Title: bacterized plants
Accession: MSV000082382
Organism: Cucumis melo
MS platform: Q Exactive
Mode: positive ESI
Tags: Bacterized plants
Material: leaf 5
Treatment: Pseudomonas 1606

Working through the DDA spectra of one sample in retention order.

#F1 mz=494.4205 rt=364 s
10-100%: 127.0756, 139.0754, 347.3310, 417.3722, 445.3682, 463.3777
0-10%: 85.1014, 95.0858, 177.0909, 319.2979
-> Ion formula C30H56NO4+; adduct and structure open.
Peaks:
- 85.1014 = C6H13+
- 95.0858 = C7H11+
- 127.0756 = C7H11O2+
- 139.0754 = C8H11O2+
- 177.0909 = C11H13O2+
- 347.3310 = C24H43O+
- 417.3722 = C28H49O2+ (loss of C2H7NO2)
- 445.3682 = C29H49O3+ (loss of CH7NO)
- 463.3777 = C29H51O4+ (loss of CH5N)

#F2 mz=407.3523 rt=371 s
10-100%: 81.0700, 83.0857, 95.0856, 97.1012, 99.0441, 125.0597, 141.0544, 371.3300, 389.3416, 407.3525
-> Ion formula C26H47O3+; adduct and structure open.
Peaks:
- 81.0700 = C6H9+
- 83.0857 = C6H11+
- 95.0856 = C7H11+
- 97.1012 = C7H13+
- 99.0441 = C5H7O2+
- 125.0597 = C7H9O2+
- 141.0544 = C7H9O3+
- 371.3300 = C26H43O+ (loss of 2 H2O)
- 389.3416 = C26H45O2+ (loss of H2O)
- 407.3525 = precursor

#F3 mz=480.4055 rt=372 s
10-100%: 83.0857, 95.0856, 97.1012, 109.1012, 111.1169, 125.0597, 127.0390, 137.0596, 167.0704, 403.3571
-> Ion C29H54NO4+, likely [M+NH4]+ of C29H50O4; structure open.
Structure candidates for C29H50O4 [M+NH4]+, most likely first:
- Alpha-Tocospiro A, CC(=O)C1(O)C(C)=C(C)C(=O)C12CCC(C)(CCCC(C)CCCC(C)CCCC(C)C)O2: 0.34
- not listed: 0.66
Peaks:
- 83.0857 = C6H11+
- 95.0856 = C7H11+
- 97.1012 = C7H13+
- 109.1012 = C8H13+
- 111.1169 = C8H15+
- 125.0597 = C7H9O2+
- 127.0390 = C6H7O3+
- 137.0596 = C8H9O2+
- 167.0704 = C9H11O3+
- 403.3571 = C27H47O2+ (loss of C2H7NO2)

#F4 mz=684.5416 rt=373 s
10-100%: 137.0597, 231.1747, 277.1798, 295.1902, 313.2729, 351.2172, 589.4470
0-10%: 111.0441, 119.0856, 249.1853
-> Ion C39H74NO8+, likely [M+NH4]+ of C39H70O8; structure open.
Structure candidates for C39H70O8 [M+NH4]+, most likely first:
- CCCCCCCCCCCCCCCC(=O)OCC(CO)OC(=O)CCCCCCC1C(=O)CC(O)C1C=CC(O)CCCCC: 0.05
- CCCCCCCCCCCCCCC(OCOC)C1CCC(C2CCC(CCCCCC(CC3=CC(C)OC3=O)OCOC)O2)O1: 0.04
- CCCCCCCCCCCCCCC(O)C1CCC(C(O)CCCCC(O)CCCCCC(CC2=CC(C)OC2=O)OC(C)=O)O1: 0.04
- not listed: 0.87
Peaks:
- 111.0441 = C6H7O2+
- 119.0856 = C9H11+
- 137.0597 = C8H9O2+
- 231.1747 = C16H23O+
- 249.1853 = C16H25O2+
- 277.1798 = C17H25O3+
- 295.1902 = C17H27O4+
- 313.2729 = C19H37O3+
- 351.2172 = C20H31O5+
- 589.4470 = C36H61O6+ (loss of C3H13NO2)

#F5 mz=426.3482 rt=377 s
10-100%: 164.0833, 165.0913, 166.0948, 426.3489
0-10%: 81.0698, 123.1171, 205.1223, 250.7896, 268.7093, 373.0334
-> Unassigned.
